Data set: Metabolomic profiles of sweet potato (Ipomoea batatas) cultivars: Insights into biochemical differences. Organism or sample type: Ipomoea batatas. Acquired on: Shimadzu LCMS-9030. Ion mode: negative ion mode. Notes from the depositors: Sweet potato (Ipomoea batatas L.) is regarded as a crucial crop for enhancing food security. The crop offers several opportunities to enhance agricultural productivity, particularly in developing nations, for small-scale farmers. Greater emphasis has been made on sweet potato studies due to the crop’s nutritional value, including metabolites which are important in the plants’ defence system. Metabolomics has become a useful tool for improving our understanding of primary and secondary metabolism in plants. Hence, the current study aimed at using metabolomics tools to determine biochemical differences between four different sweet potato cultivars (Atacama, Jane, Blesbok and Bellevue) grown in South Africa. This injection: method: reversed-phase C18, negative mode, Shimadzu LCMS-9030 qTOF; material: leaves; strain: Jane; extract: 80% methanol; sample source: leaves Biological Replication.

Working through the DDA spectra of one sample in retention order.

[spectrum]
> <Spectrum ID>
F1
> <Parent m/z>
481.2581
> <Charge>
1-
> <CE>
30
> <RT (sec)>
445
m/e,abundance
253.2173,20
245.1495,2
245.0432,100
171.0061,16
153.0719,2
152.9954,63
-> Level 3: LPG 16:1 | C22H43O9P | [M-H]-. The chain is known only by its carbons and double bonds.
Assigned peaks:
  253.2173: C16H29O2-
  245.0432: C6H14O8P-
  171.0061: C3H8O6P-
  152.9954: C3H6O5P-

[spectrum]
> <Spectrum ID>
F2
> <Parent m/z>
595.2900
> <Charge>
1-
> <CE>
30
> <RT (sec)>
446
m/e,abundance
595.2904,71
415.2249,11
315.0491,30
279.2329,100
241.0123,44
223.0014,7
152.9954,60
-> Fragments are those of a lysophosphatidylinositol. Mass fits LPI 18:2, C27H49O12P, as [M-H]-.
Assigned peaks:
  595.2904: C27H48O12P- precursor
  415.2249: C21H36O6P-
  279.2329: C18H31O2-
  241.0123: C6H10O8P-
  223.0014: C6H8O7P-
  152.9954: C3H6O5P-

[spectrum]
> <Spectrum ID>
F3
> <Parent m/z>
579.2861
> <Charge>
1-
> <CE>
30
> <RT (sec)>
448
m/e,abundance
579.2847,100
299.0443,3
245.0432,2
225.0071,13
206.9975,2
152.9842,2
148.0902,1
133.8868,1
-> Composition C27H47O11S-; not identified further. Likely class: Glycerolipids. Confidence 0.98.
Assigned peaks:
  579.2847: C27H47O11S- precursor
  299.0443: C9H15O9S-
  245.0432: C17H9S-
  225.0071: C6H9O7S-
  206.9975: C6H7O6S-

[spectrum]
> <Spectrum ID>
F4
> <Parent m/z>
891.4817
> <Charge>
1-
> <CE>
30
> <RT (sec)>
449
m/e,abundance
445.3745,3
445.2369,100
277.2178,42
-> Composition C44H77O14P2-; not identified further. Likely class: Glycerophospholipids. Another ion of the same compound would help confirm this. Confidence 0.90.
Assigned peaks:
  277.2178: C18H29O2-

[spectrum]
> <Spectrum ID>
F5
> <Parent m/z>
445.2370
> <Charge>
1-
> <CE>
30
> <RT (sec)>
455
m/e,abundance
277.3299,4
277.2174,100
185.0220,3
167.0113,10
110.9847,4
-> C22H38O7P-; most likely C22H39O7P as [M-H]-. No structure assigned. Likely class: Glycerophospholipids. Confidence 0.96.
Assigned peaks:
  277.2174: C18H29O2-
  167.0113: C4H8O5P-
Chance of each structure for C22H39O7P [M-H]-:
  CCC=CCC=CCC=CCCCCCCCC(=O)OCC(O)COP(=O)(O)OC (in silico) (0.13)
  CCC=CCC=CCC=CCCCCCCCC(=O)OC(CO)COP(=O)(O)OC (in silico) (0.04)
  none of these (0.83)

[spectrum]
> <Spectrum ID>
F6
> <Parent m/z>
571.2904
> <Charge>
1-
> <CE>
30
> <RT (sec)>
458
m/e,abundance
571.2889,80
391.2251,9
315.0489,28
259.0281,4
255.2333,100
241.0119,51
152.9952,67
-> lysophosphatidylinositol; LPI 16:0; C25H49O12P; [M-H]-.
Assigned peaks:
  571.2889: C25H48O12P- precursor
  391.2251: C19H36O6P-
  315.0489: C9H16O10P-
  255.2333: C16H31O2-
  241.0119: C6H10O8P-
  152.9952: C3H6O5P-

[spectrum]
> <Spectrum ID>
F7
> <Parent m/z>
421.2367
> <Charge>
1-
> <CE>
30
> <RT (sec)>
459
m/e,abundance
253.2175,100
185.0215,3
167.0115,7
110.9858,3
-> C20H38O7P-; most likely C20H39O7P as [M-H]-. No structure assigned. Likely class: Glycerophospholipids. Confidence 0.96.
Assigned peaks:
  253.2175: C16H29O2-
  167.0115: C4H8O5P-
Chance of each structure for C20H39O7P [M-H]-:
  CCCCCCC=CCCCCCCCC(=O)OCC(O)COP(=O)(O)OC (in silico) (0.17)
  CCCCCCC=CCCCCCCCC(=O)OC(CO)COP(=O)(O)OC (in silico) (0.04)
  none of these (0.79)

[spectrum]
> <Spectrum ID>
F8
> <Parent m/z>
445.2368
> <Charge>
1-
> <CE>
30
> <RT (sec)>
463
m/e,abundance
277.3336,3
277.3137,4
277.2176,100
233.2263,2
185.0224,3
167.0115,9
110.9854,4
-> C22H38O7P-; most likely C22H39O7P as [M-H]-. No structure assigned. Likely class: Glycerophospholipids. Confidence 0.96.
Assigned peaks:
  277.2176: C18H29O2-
  167.0115: C4H8O5P-
Chance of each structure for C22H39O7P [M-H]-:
  CCC=CCC=CCC=CCCCCCCCC(=O)OCC(O)COP(=O)(O)OC (in silico) (0.13)
  CCC=CCC=CCC=CCCCCCCCC(=O)OC(CO)COP(=O)(O)OC (in silico) (0.04)
  none of these (0.83)

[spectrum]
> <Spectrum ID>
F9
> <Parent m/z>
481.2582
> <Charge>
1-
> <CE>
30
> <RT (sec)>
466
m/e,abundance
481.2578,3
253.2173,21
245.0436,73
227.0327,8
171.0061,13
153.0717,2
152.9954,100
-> Lipid: LPG 16:1 (C22H43O9P, [M-H]-). The chain is known only by its carbons and double bonds.
Assigned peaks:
  481.2578: C22H42O9P- precursor
  253.2173: C16H29O2-
  245.0436: C6H14O8P-
  227.0327: C6H12O7P-
  171.0061: C3H8O6P-
  152.9954: C3H6O5P-

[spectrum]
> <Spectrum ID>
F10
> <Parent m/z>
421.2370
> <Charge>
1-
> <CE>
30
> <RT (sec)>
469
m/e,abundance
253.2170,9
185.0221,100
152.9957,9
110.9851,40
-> C20H38O7P-; most likely C20H39O7P as [M-H]-. No structure assigned. Likely class: Glycerophospholipids. Confidence 0.92.
Assigned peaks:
  253.2170: C16H29O2-
  185.0221: C4H10O6P-
  152.9957: C3H6O5P-
  110.9851: CH4O4P-
Chance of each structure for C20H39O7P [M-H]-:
  CCCCCCC=CCCCCCCCC(=O)OCC(O)COP(=O)(O)OC (in silico) (0.17)
  none of these (0.83)

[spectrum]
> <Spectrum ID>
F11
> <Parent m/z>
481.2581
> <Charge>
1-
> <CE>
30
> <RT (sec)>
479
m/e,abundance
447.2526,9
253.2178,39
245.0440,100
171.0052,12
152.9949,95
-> lysophosphatidylglycerol; LPG 16:1; C22H43O9P; [M-H]-.
Assigned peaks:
  253.2178: C16H29O2-
  171.0052: C3H8O6P-
  152.9949: C3H6O5P-

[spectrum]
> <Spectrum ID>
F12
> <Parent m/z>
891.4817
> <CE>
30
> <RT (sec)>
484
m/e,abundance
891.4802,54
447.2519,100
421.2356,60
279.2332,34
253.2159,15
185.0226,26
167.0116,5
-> No confident match or formula.

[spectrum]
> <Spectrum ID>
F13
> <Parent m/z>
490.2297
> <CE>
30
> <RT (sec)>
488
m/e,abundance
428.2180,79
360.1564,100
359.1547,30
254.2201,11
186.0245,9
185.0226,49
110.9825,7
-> No annotation.

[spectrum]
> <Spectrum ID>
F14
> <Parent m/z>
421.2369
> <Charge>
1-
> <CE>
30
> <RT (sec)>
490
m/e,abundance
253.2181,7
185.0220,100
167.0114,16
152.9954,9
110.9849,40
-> C20H38O7P-; most likely C20H39O7P as [M-H]-. No structure assigned. Likely class: Glycerophospholipids. Confidence 0.91.
Assigned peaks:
  253.2181: C16H29O2-
  185.0220: C4H10O6P-
  167.0114: C4H8O5P-
  152.9954: C3H6O5P-
  110.9849: CH4O4P-
Chance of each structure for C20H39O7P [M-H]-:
  CCCCCCC=CCCCCCCCC(=O)OCC(O)COP(=O)(O)OC (in silico) (0.17)
  none of these (0.83)

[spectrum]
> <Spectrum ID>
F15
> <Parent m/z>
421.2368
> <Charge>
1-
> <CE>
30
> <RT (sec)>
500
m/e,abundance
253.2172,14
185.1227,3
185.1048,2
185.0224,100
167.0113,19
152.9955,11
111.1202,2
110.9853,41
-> C20H38O7P-; most likely C20H39O7P as [M-H]-. No structure assigned. Likely class: Glycerophospholipids. Confidence 0.91.
Assigned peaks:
  253.2172: C16H29O2-
  185.0224: C4H10O6P-
  167.0113: C4H8O5P-
  152.9955: C3H6O5P-
  110.9853: CH4O4P-
Chance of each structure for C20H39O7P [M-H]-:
  CCCCCCC=CCCCCCCCC(=O)OCC(O)COP(=O)(O)OC (in silico) (0.17)
  none of these (0.83)

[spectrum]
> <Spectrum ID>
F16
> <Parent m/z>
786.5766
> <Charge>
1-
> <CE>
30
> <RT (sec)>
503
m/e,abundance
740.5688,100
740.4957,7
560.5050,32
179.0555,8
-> Composition C43H80NO11-; not identified further. Likely class: Sphingolipids. Confidence 1.00.
Assigned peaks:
  740.5688: C42H78NO9- (loss of CH2O2)
  560.5050: C36H66NO3-
  179.0555: C6H11O6-

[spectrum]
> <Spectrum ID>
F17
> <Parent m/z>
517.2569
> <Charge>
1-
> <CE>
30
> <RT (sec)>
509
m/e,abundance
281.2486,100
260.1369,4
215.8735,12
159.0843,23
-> C23H43NaO9P-; most likely C22H43O7P as [M-H+HCOONa]-. No structure assigned. Likely class: Glycerophospholipids. Another ion of the same compound would help confirm this. Confidence 0.92.
Assigned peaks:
  281.2486: C18H33O2-

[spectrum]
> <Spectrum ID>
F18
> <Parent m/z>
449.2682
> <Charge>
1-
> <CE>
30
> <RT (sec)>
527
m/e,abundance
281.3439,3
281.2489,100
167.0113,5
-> C22H42O7P-; most likely C22H43O7P as [M-H]-. No structure assigned. Likely class: Glycerophospholipids. Confidence 0.99.
Assigned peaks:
  281.2489: C18H33O2-
  167.0113: C4H8O5P-
Chance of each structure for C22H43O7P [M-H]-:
  CCCCCCCCC=CCCCCCCCC(=O)OCC(O)COP(=O)(O)OC (0.47)
  CCCCCCCCC=CCCCCCCCC(=O)OC(CO)COP(=O)(O)OC (0.17)
  (2-methoxy-3-phosphonooxypropyl) (Z)-octadec-9-enoate, CCCCCCCCC=CCCCCCCCC(=O)OCC(COP(=O)(O)O)OC (0.04)
  none of these (0.32)

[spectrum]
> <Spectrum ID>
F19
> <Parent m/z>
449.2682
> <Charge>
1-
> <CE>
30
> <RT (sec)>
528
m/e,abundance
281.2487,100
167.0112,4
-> C22H42O7P-; most likely C22H43O7P as [M-H]-. No structure assigned. Likely class: Glycerophospholipids. Confidence 0.99.
Assigned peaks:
  281.2487: C18H33O2-
Chance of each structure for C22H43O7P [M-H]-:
  CCCCCCCCC=CCCCCCCCC(=O)OCC(O)COP(=O)(O)OC (0.47)
  CCCCCCCCC=CCCCCCCCC(=O)OC(CO)COP(=O)(O)OC (0.17)
  (2-methoxy-3-phosphonooxypropyl) (Z)-octadec-9-enoate, CCCCCCCCC=CCCCCCCCC(=O)OCC(COP(=O)(O)O)OC (0.04)
  none of these (0.32)

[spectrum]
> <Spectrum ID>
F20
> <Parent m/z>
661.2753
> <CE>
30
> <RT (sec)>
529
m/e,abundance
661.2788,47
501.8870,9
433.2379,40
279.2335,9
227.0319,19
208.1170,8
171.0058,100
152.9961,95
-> No confident match or formula.

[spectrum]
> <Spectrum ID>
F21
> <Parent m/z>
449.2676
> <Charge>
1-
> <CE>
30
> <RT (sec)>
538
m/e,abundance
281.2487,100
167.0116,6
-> C22H42O7P-; most likely C22H43O7P as [M-H]-. No structure assigned. Likely class: Glycerophospholipids. Confidence 0.99.
Assigned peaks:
  281.2487: C18H33O2-
  167.0116: C4H8O5P-
Chance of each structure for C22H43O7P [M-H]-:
  CCCCCCCCC=CCCCCCCCC(=O)OCC(O)COP(=O)(O)OC (0.47)
  CCCCCCCCC=CCCCCCCCC(=O)OC(CO)COP(=O)(O)OC (0.17)
  (2-methoxy-3-phosphonooxypropyl) (Z)-octadec-9-enoate, CCCCCCCCC=CCCCCCCCC(=O)OCC(COP(=O)(O)O)OC (0.04)
  none of these (0.32)

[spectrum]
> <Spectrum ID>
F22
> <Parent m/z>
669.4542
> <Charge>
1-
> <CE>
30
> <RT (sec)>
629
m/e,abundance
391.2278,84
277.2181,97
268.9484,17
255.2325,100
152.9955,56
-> [M-H]- of PA 16:0_18:3, C37H67O8P (rule-based lipid annotation).
Assigned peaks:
  277.2181: C18H29O2-
  255.2325: C16H31O2-
  152.9955: C3H6O5P-

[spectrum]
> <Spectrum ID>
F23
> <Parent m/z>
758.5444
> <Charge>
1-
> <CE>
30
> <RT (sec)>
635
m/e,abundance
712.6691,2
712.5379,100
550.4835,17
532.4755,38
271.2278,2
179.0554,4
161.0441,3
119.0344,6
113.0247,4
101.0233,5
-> Composition C41H76NO11-; not identified further. Likely class: Sphingolipids. Confidence 1.00.
Assigned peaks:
  712.5379: C40H74NO9- (loss of CH2O2)
  550.4835: C34H64NO4-
  532.4755: C34H62NO3-
  119.0344: C4H7O4-
  113.0247: C5H5O3-
  101.0233: C4H5O3-

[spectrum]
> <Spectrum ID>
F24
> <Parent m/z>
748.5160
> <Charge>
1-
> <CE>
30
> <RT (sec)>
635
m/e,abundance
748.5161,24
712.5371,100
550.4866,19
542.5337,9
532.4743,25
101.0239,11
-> C40H75ClNO9-; most likely C40H75NO9 as [M+Cl]-. No structure assigned. Likely class: Sphingolipids. Confidence 0.96.
Assigned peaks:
  748.5161: C40H75ClNO9- precursor
  712.5371: C40H74NO9- (loss of HCl)
  532.4743: C34H62NO3-
  101.0239: C4H5O3-

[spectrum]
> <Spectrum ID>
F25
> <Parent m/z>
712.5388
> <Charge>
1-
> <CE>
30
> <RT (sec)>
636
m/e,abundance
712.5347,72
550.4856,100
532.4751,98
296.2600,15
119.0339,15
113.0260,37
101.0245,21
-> Composition C40H74NO9-; not identified further. Likely class: Sphingolipids. Confidence 0.99.
Assigned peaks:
  712.5347: C40H74NO9- precursor
  550.4856: C34H64NO4-
  532.4751: C34H62NO3-
  296.2600: C18H34NO2-
  119.0339: C4H7O4-
  101.0245: C4H5O3-
